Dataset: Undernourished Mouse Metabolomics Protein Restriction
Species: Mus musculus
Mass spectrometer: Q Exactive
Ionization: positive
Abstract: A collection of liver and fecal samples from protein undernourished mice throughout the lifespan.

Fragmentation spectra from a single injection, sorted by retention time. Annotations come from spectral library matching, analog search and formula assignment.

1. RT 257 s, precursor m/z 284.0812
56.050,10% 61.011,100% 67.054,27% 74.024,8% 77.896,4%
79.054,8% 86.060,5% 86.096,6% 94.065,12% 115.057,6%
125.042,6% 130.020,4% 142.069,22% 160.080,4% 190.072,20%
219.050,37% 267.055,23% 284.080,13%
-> Best formula C10H13N5O3S as [M+H]+; not identified further.
Peak formulas, by exact mass: 56.050: C3H6N+ | 61.011: C2H5S+ | 67.054: C5H7+ | 74.024: C2H4NO2+ | 79.054: C6H7+ | 86.060: C4H8NO+ | 94.065: C6H8N+ | 115.057: C6H11S+ | 125.042: C7H9S+ | 142.069: C7H12NS+ | 190.072: C8H8N5O+ (loss of C2H6O2S) | 219.050: C9H7N4O3+ (loss of CH7NS) | 267.055: C10H11N4O3S+ (loss of NH3) | 284.080: C10H14N5O3S+ precursor

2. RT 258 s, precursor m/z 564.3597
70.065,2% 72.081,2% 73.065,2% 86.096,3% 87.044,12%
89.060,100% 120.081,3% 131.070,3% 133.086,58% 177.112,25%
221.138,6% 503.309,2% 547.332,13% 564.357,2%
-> Putatively dodecaethylene glycol (C24H50O13, [M+NH4]+): OCCOCCOCCOCCOCCOCCOCCOCCOCCOCCOCCOCCO.
Peak formulas, by exact mass: 73.065: C4H9O+ | 87.044: C4H7O2+ | 89.060: C4H9O2+ (*CCOCCO) | 131.070: C6H11O3+ | 133.086: C6H13O3+ (*CCOCCOCCO) | 177.112: C8H17O4+ (*CCOCCOCCOCCO) | 221.138: C10H21O5+ (*CCOCCOCCOCCOCCO) | 547.332: C24H51O13+ (loss of NH3) | 564.357: C24H54NO13+ precursor

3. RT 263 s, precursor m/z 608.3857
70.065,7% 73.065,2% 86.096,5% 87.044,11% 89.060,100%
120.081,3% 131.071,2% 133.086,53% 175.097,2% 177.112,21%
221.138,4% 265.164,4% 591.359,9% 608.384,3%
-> Ion formula C26H58NO14+; adduct and structure open. Confidence 0.99.
Peak formulas, by exact mass: 87.044: C4H7O2+ | 89.060: C4H9O2+ | 133.086: C6H13O3+ | 177.112: C8H17O4+ | 591.359: C26H55O14+ (loss of NH3) | 608.384: C26H58NO14+ precursor

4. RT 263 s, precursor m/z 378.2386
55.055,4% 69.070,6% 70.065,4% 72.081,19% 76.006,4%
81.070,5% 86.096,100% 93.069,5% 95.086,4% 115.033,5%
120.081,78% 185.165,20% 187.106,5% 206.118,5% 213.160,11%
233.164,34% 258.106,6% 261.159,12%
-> C20H32N3O4+; most likely C20H31N3O4 as [M+H]+. No structure assigned. Confidence 0.98.
Possible structures for C20H31N3O4 [M+H]+ (probability): Ile-Phe-Val, CCC(C)C(N)C(=O)NC(Cc1ccccc1)C(=O)NC(C(=O)O)C(C)C, p=0.23 | Leu-Phe-Val, CC(C)CC(N)C(=O)NC(Cc1ccccc1)C(=O)NC(C(=O)O)C(C)C, p=0.05 | Leu-Val-Phe, CC(C)CC(N)C(=O)NC(C(=O)NC(Cc1ccccc1)C(=O)O)C(C)C, p=0.04 | other, p=0.68
Peak formulas, by exact mass: 55.055: C4H7+ | 69.070: C5H9+ | 70.065: C4H8N+ | 72.081: C4H10N+ | 81.070: C6H9+ | 86.096: C5H12N+ | 93.069: C7H9+ | 120.081: C8H10N+ | 185.165: C10H21N2O+ | 206.118: C12H16NO2+ | 213.160: C11H21N2O2+ | 233.164: C14H21N2O+ | 261.159: C15H21N2O2+

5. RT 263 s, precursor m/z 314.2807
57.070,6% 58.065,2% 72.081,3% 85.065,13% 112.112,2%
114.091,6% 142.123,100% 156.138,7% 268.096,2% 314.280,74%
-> C17H36N3O2+; most likely C17H35N3O2 as [M+H]+. No structure assigned. Confidence 0.94.
Peak formulas, by exact mass: 57.070: C4H9+ | 85.065: C5H9O+ | 114.091: C6H12NO+ | 142.123: C8H16NO+ | 156.138: C9H18NO+ | 314.280: C17H36N3O2+ precursor

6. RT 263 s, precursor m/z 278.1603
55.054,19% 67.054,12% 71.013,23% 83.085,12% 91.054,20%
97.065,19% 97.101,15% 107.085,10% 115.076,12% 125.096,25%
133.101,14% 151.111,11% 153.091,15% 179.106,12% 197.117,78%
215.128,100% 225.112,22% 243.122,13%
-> C12H24NO6+; most likely C12H20O6 as [M+NH4]+. No structure assigned. Confidence 0.97.
Possible structures for C12H20O6 [M+NH4]+ (probability): O=C(O)CCCCCCCC(=O)CC(O)C(=O)O (in silico), p=0.13 | 8-[(2S,4S)-2,4-dihydroxy-3-oxooxolan-2-yl]octanoic acid, O=C(O)CCCCCCCC1(O)OCC(O)C1=O, p=0.09 | other, p=0.78
Peak formulas, by exact mass: 55.054: C4H7+ | 67.054: C5H7+ | 71.013: C3H3O2+ | 83.085: C6H11+ | 91.054: C7H7+ | 97.065: C6H9O+ | 97.101: C7H13+ | 107.085: C8H11+ | 115.076: C6H11O2+ | 125.096: C8H13O+ | 133.101: C10H13+ | 151.111: C10H15O+ | 153.091: C9H13O2+ | 179.106: C11H15O2+ (loss of CH9NO4) | 197.117: C11H17O3+ (loss of CH7NO3) | 215.128: C11H19O4+ (loss of CH5NO2) | 225.112: C12H17O4+ (loss of 2 H2O + NH3) | 243.122: C12H19O5+ (loss of H2O + NH3)

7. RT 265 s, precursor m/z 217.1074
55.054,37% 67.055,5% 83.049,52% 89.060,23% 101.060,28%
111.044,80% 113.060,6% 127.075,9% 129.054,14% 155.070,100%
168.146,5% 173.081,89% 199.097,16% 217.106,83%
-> Ion formula C10H17O5+; adduct and structure open. Confidence 0.99.
Peak formulas, by exact mass: 55.054: C4H7+ | 67.055: C5H7+ | 83.049: C5H7O+ | 89.060: C4H9O2+ | 101.060: C5H9O2+ | 111.044: C6H7O2+ | 113.060: C6H9O2+ | 127.075: C7H11O2+ (loss of C3H6O3) | 129.054: C6H9O3+ (loss of C4H8O2) | 155.070: C8H11O3+ (loss of C2H6O2) | 173.081: C8H13O4+ (loss of C2H4O) | 199.097: C10H15O4+ (loss of H2O) | 217.106: C10H17O5+ precursor

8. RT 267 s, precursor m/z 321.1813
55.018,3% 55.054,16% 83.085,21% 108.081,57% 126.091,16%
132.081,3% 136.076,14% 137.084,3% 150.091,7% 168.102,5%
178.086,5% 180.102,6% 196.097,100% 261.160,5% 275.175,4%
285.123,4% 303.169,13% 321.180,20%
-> Best ion formula, uncertain: C17H25N2O4+. Confidence 0.81.
Peak formulas, by exact mass: 55.054: C4H7+ | 83.085: C6H11+ | 108.081: C7H10N+ | 126.091: C7H12NO+ | 136.076: C8H10NO+ | 150.091: C9H12NO+ | 168.102: C9H14NO2+ | 178.086: C10H12NO2+ | 180.102: C10H14NO2+ | 196.097: C10H14NO3+ | 261.160: C15H21N2O2+ (loss of C2H4O2) | 275.175: C16H23N2O2+ (loss of CH2O2) | 303.169: C17H23N2O3+ (loss of H2O) | 321.180: C17H25N2O4+ precursor

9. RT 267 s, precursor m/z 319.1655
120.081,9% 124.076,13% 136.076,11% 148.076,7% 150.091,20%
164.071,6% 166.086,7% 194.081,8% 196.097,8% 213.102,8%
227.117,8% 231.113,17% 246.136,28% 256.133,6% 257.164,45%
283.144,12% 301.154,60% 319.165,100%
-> C17H23N2O4+; most likely C17H22N2O4 as [M+H]+. No structure assigned. Confidence 0.88.
Peak formulas, by exact mass: 120.081: C8H10N+ | 124.076: C7H10NO+ | 136.076: C8H10NO+ | 148.076: C9H10NO+ | 150.091: C9H12NO+ | 164.071: C9H10NO2+ | 166.086: C9H12NO2+ | 194.081: C10H12NO3+ | 196.097: C10H14NO3+ | 213.102: C13H13N2O+ | 227.117: C14H15N2O+ (loss of C3H8O3) | 231.113: C13H15N2O2+ (loss of C4H8O2) | 246.136: C14H18N2O2+• | 256.133: C16H18NO2+ (loss of CH5NO2) | 257.164: C16H21N2O+ (loss of CH2O3) | 283.144: C17H19N2O2+ (loss of 2 H2O) | 301.154: C17H21N2O3+ (loss of H2O) | 319.165: C17H23N2O4+ precursor

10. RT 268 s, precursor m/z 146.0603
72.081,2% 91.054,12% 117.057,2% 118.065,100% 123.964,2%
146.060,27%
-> Ion formula C9H8NO+; adduct and structure open. Confidence 1.00.
Peak formulas, by exact mass: 91.054: C7H7+ (loss of C2HNO) | 118.065: C8H8N+ (loss of CO) | 146.060: C9H8NO+ precursor

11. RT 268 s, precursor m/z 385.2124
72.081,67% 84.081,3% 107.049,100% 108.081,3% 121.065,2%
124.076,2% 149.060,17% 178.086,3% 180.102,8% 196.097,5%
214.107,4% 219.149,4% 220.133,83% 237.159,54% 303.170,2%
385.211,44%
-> Ion formula C22H29N2O4+; adduct and structure open. Confidence 0.98.
Peak formulas, by exact mass: 72.081: C4H10N+ | 107.049: C7H7O+ | 149.060: C9H9O2+ | 180.102: C10H14NO2+ | 196.097: C10H14NO3+ | 220.133: C13H18NO2+ | 237.159: C13H21N2O2+ | 385.211: C22H29N2O4+ precursor

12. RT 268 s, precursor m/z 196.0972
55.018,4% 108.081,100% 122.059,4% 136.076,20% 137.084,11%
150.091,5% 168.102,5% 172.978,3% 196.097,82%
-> Ion formula C10H14NO3+; adduct and structure open. Confidence 1.00.
Peak formulas, by exact mass: 108.081: C7H10N+ (loss of C3H4O3) | 122.059: C7H8NO+ (loss of C3H6O2) | 136.076: C8H10NO+ (loss of C2H4O2) | 137.084: C8H11NO+• | 150.091: C9H12NO+ (loss of CH2O2) | 168.102: C9H14NO2+ (loss of CO) | 196.097: C10H14NO3+ precursor
